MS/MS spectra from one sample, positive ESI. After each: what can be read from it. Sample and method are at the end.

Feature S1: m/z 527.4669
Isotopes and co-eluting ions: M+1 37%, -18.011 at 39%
57.0699:41[C4H9+] 71.0854:40[C5H11+] 81.0698:53[C6H9+] 83.0857:54[C6H11+] 95.0855:100[C7H11+] 97.1011:58[C7H13+] 109.1011:56[C8H13+] 121.1012:38[C9H13+] 239.2369:78[C16H31O+] 283.2638:36[C18H35O2+]
Call: Tentative composition C32H63O5+. This ion alone may not settle the call. Eluted at 5.8 min. CE 30.

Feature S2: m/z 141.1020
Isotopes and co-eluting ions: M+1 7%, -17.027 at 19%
58.0652:5[C3H8N+ (loss of C4H5NO)] 84.0444:21[C4H6NO+ (loss of C3H7N)] 124.0757:100[C7H10NO+ (loss of NH3)] 125.0793:5 141.1019:18[precursor]
Call: Ion formula C7H13N2O+; adduct and structure open. Eluted at 5.7 min. CE 30.

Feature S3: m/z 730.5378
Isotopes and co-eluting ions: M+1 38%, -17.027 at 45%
81.0698:18[C6H9+] 83.0854:8[C6H11+] 95.0854:20[C7H11+] 109.1011:10[C8H13+] 169.0259:16[C4H10O5P+] 313.2734:9[C19H37O3+] 573.4873:99[C37H65O4+] 574.4911:28 575.5025:100[C37H67O4+] 576.5062:24
Call: Ion formula C40H77NO8P+; adduct and structure open. Class: Glycerophospholipids. Eluted at 5.8 min. CE 30.

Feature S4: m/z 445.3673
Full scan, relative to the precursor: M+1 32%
57.0699:46[C4H9+] 69.0699:47[C5H9+] 71.0855:32[C5H11+] 81.0698:38[C6H9+] 83.0855:46[C6H11+] 95.0855:33[C7H11+] 97.1011:36[C7H13+] 139.0753:100[C8H11O2+] 307.2995:37[C21H39O+] 445.3669:94[precursor]
Call: Ion formula C29H49O3+; adduct and structure open. Eluted at 5.7 min. CE 30.

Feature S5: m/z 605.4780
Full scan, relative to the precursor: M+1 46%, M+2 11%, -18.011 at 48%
67.0543:23[C5H7+] 69.0699:15[C5H9+] 81.0698:34[C6H9+] 83.0854:15[C6H11+] 95.0855:36[C7H11+] 109.1010:22[C8H13+] 219.1743:100[C15H23O+] 275.2009:21[C18H27O2+] 313.2738:35[C19H37O3+] 587.4670:53[C37H63O5+ (loss of H2O)]
Call: Ion C37H65O6+; neutral C37H64O6, RDBE 6; structure open. Eluted at 5.8 min. CE 30.

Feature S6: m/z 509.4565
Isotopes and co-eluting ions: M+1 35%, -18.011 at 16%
57.0699:85[C4H9+] 69.0699:46[C5H9+] 71.0855:80[C5H11+] 81.0698:81[C6H9+] 83.0855:62[C6H11+] 85.1011:53[C6H13+] 95.0854:100[C7H11+] 97.1011:45[C7H13+] 109.1011:69[C8H13+] 239.2369:69[C16H31O+]
Call: Ion formula C32H61O4+; adduct and structure open. Class: Glycerolipids. Possibly formed in the source. Eluted at 5.8 min. CE 30.

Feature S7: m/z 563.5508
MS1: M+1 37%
69.0699:18[C5H9+] 81.0700:21[C6H9+] 83.0854:24[C6H11+] 95.0856:19[C7H11+] 97.1010:18[C7H13+] 109.1008:16[C8H13+] 282.2792:100[C18H36NO+] 535.2862:15 544.5086:23 545.5123:32
Call: Ion formula C36H71N2O2+; adduct and structure open. Eluted at 5.9 min. CE 30.

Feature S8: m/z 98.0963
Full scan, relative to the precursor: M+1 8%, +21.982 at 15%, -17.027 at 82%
55.0543:6[C4H7+ (loss of C2H5N)] 56.0369:6 56.0495:2[C3H6N+ (loss of C3H6)] 72.0444:4 81.0698:46[C6H9+ (loss of NH3)] 98.0963:100[precursor]
Call: Ion formula C6H12N+; adduct and structure open. Possibly formed in the source. Eluted at 5.9 min. CE 30.

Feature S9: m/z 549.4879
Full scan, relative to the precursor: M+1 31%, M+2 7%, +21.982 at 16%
69.0699:22[C5H9+] 71.0856:19[C5H11+] 81.0699:17[C6H9+] 83.0855:28[C6H11+] 85.1012:12[C6H13+] 95.0855:20[C7H11+] 97.1011:21[C7H13+] 109.1011:13[C8H13+] 111.1168:9[C8H15+] 549.4900:100[precursor]
Call: Ion formula C35H65O4+; adduct and structure open. Eluted at 5.7 min. CE 30.

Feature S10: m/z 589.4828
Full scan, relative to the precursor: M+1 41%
67.0542:29[C5H7+] 71.0855:29[C5H11+] 81.0698:46[C6H9+] 95.0854:52[C7H11+] 147.1169:34[C11H15+] 161.1324:28[C12H17+] 241.1949:31[C18H25+] 259.2055:99[C18H27O+] 313.2736:100[C19H37O3+] 333.2423:45[C21H33O3+]
Call: C37H65O5+; most likely C37H64O5 as [M+H]+. No structure assigned. Class: Glycerolipids. Eluted at 5.7 min. CE 30.

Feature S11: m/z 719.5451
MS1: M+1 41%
81.0698:25[C6H9+] 95.0854:26[C7H11+] 109.1011:15[C8H13+] 179.1429:37[C12H19O+] 303.2680:19[C21H35O+] 331.2631:100[C22H35O2+] 349.2740:62[C22H37O3+] 685.5403:67 686.5438:21 701.5357:32[C43H73O7+ (loss of H2O)]
Call: Formula only (level 4): C43H74O8, [M+H]+. Eluted at 5.7 min. CE 30.

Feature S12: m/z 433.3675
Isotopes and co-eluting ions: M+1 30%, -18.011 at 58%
57.0699:52[C4H9+] 69.0699:41[C5H9+] 71.0855:35[C5H11+] 83.0855:48[C6H11+] 85.1011:24[C6H13+] 97.1011:44[C7H13+] 111.1169:35[C8H15+] 151.0753:30[C9H11O2+] 167.0703:100[C9H11O3+] 433.3682:42[precursor]
Call: Tentative composition C28H49O3+. This ion alone may not settle the call. Eluted at 5.8 min. CE 30.

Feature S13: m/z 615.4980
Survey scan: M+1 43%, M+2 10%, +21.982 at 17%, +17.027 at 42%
67.0542:9[C5H7+] 81.0698:15[C6H9+] 83.0855:6[C6H11+] 93.0698:8[C7H9+] 95.0855:16[C7H11+] 109.1012:10[C8H13+] 121.1012:10[C9H13+] 135.1168:7[C10H15+] 597.4883:12[C39H65O4+ (loss of H2O)] 615.4983:100[precursor]
Call: C39H67O5+; most likely C39H66O5 as [M+H]+. No structure assigned. Eluted at 5.8 min. CE 30.

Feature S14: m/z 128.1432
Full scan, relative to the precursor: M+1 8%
44.0495:2[C2H6N+ (loss of C6H12)] 55.0543:1[C4H7+ (loss of C4H11N)] 69.0699:5[C5H9+ (loss of C3H9N)] 128.1432:100[precursor]
Call: Ion formula C8H18N+; adduct and structure open. Eluted at 5.8 min. CE 30.

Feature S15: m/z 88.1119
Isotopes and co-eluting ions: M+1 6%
43.0543:3[C3H7+ (loss of C2H7N)] 46.0652:40[C2H8N+ (loss of C3H6)] 70.0651:2 88.1121:100[precursor]
Call: Tentative composition C5H14N+. Class: Organonitrogen compounds. Eluted at 5.9 min. CE 30.

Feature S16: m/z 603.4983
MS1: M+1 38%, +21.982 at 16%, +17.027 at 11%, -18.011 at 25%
67.0542:60[C5H7+] 69.0698:32[C5H9+] 71.0855:30[C5H11+] 81.0698:93[C6H9+] 83.0854:30[C6H11+] 95.0854:100[C7H11+] 97.1011:26[C7H13+] 109.1011:51[C8H13+] 123.1167:28[C9H15+] 306.2790:30
Call: C38H67O5+ fits the precursor and fragments; [M+H]+ of C38H66O5. Structure not assigned. Eluted at 5.7 min. CE 30.

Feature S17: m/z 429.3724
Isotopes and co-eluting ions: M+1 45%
57.0699:14[C4H9+] 71.0855:10[C5H11+] 85.1011:7[C6H13+] 163.1118:16[C11H15O+] 165.0909:100[C10H13O2+] 177.0911:10[C11H13O2+] 191.1066:10[C12H15O2+] 205.1223:14[C13H17O2+] 219.1380:8[C14H19O2+] 429.3729:71[precursor]
Call: Ion formula C29H49O2+; adduct and structure open. Eluted at 5.7 min. CE 30.

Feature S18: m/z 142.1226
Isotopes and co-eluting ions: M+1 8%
44.0495:99[C2H6N+ (loss of C6H10O)] 58.0651:10[C3H8N+ (loss of C5H8O)] 84.0443:11[C4H6NO+ (loss of C4H10)] 84.0808:12[C5H10N+ (loss of C3H6O)] 100.0757:5[C5H10NO+ (loss of C3H6)] 124.0757:54 125.0233:5 125.0793:11 142.1226:100[precursor]
Call: C8H16NO+; most likely C8H15NO as [M+H]+. No structure assigned. Eluted at 5.9 min. CE 30.

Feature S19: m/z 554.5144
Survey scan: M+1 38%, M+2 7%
60.0444:46[C2H6NO+] 256.2637:13[C16H34NO+] 262.2531:27[C18H32N+] 280.2636:29[C18H34NO+] 298.2740:27[C18H36NO2+] 316.2850:14[C18H38NO3+] 518.4938:14[C34H64NO2+ (loss of 2 H2O)] 536.5040:100[C34H66NO3+ (loss of H2O)] 537.5073:20 554.5148:35[precursor]
Call: C34H68NO4+; most likely C34H67NO4 as [M+H]+. No structure assigned. Eluted at 5.8 min. CE 30.

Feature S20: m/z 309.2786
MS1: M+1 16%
69.0700:64[C5H9+] 81.0698:55[C6H9+] 83.0856:60[C6H11+] 95.0855:53[C7H11+] 97.1013:51[C7H13+] 109.1011:55[C8H13+] 135.1167:43[C10H15+] 245.2265:100[C18H29+ (loss of C2H8O2)] 263.2366:96[C18H31O+ (loss of C2H6O)] 309.2795:49[precursor]
Call: Ion formula C20H37O2+; adduct and structure open. Class: Fatty Acyls. Eluted at 5.9 min. CE 30.

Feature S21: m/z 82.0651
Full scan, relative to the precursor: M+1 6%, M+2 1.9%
41.0386:100[C3H5+ (loss of C2H3N)] 42.0339:13[C2H4N+ (loss of C3H4)] 55.0543:39[C4H7+ (loss of HCN)] 59.0492:4 79.0544:9 82.0651:33[precursor]
Call: Ion formula C5H8N+; adduct and structure open. Eluted at 6.0 min. CE 30.

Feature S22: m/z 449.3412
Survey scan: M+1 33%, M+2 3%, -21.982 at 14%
57.0699:38[C4H9+] 69.0699:44[C5H9+] 83.0855:44[C6H11+] 97.1011:31[C7H13+] 109.1012:49[C8H13+] 135.1168:48[C10H15+] 187.0754:97[C12H11O2+] 193.1588:64[C13H21O+] 253.1226:51[C17H17O2+] 449.3397:100[precursor]
Call: Tentative composition C31H45O2+. Class: Prenol lipids. Eluted at 5.7 min. CE 30.

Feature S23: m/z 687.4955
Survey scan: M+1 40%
81.0699:23[C6H9+] 95.0855:22[C7H11+] 109.1011:14[C8H13+] 169.0258:9[C4H10O5P+] 179.1425:9[C12H19O+] 331.2630:19[C22H35O2+] 332.2668:23 337.2746:9[C21H37O3+] 575.5026:100[C37H67O4+] 576.5064:20
Call: C38H72O8P+; most likely C38H71O8P as [M+H]+. No structure assigned. Class: Glycerophospholipids. Eluted at 5.7 min. CE 30.
Chance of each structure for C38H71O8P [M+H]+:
- CCCCCC=CCC=CCCCCCCCC(=O)OC(COC(=O)CCCCCCCCCCCCCCC)COP(=O)(O)OC: 0.30
- CCCCCC=CCC=CCCCCCCCC(=O)OCC(COP(=O)(O)OC)OC(=O)CCCCCCCCCCCCCCC (in silico): 0.05
- something else: 0.65

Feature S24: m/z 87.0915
42.0339:18[C2H4N+ (loss of C2H7N)] 43.0179:13 43.0543:10[C3H7+ (loss of CH4N2)] 44.0495:30[C2H6N+ (loss of C2H5N)] 45.0335:14 46.0652:100[C2H8N+ (loss of C2H3N)] 69.0335:10 69.0700:9 70.0651:32[C4H8N+ (loss of NH3)] 87.0917:88[precursor]
Call: Ion formula C4H11N2+; adduct and structure open. Eluted at 5.9 min. CE 30.

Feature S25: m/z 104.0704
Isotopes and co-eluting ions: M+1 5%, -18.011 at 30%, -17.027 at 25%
43.0544:9[C3H7+ (loss of CH3NO2)] 44.0495:16[C2H6N+ (loss of C2H4O2)] 58.0651:13[C3H8N+ (loss of CH2O2)] 59.0604:17 60.0808:15[C3H10N+ (loss of CO2)] 69.0335:11[C4H5O+ (loss of H2O + NH3)] 86.0600:42[C4H8NO+ (loss of H2O)] 86.0965:11 87.0440:100[C4H7O2+ (loss of NH3)] 104.0707:40[precursor]
Call: Ion formula C4H10NO2+; adduct and structure open. Class: Carboxylic acids and derivatives. Eluted at 5.9 min. CE 30.

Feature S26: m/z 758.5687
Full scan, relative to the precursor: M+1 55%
81.0698:5[C6H9+] 86.0963:6[C5H12N+] 95.0854:5[C7H11+] 184.0732:100[C5H15NO4P+] 601.5178:28[C39H69O4+] 602.5229:7 603.5336:10[C39H71O4+] 758.5703:10[precursor]
Call: [M+H]+ of PC 34:2, C42H80NO8P (rule-based lipid annotation). Sum composition; the individual chains are not resolved. Eluted at 5.8 min. CE 30.

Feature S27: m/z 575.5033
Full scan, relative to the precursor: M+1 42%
67.0542:15[C5H7+] 69.0699:9[C5H9+] 71.0855:11[C5H11+] 81.0698:22[C6H9+] 83.0855:10[C6H11+] 85.1011:7[C6H13+] 95.0854:22[C7H11+] 97.1011:6[C7H13+] 109.1011:12[C8H13+] 575.5029:100[precursor]
Call: Ion formula C37H67O4+; adduct and structure open. Eluted at 5.7 min. CE 30.

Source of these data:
Source: Medicago sativa (alfalfa silage)
Instrument: Thermo Orbitrap Exploris 120
Treatment: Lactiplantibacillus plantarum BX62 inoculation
Material: alfalfa silage
Method: positive mode
Sample: factor: BX62 inoculation; sample source: BX62 Silage; chromatography: Reversed phase; Phenomenex Kinetex HILIC (50 x 2.1 mm, 2.6 μm)
Dataset: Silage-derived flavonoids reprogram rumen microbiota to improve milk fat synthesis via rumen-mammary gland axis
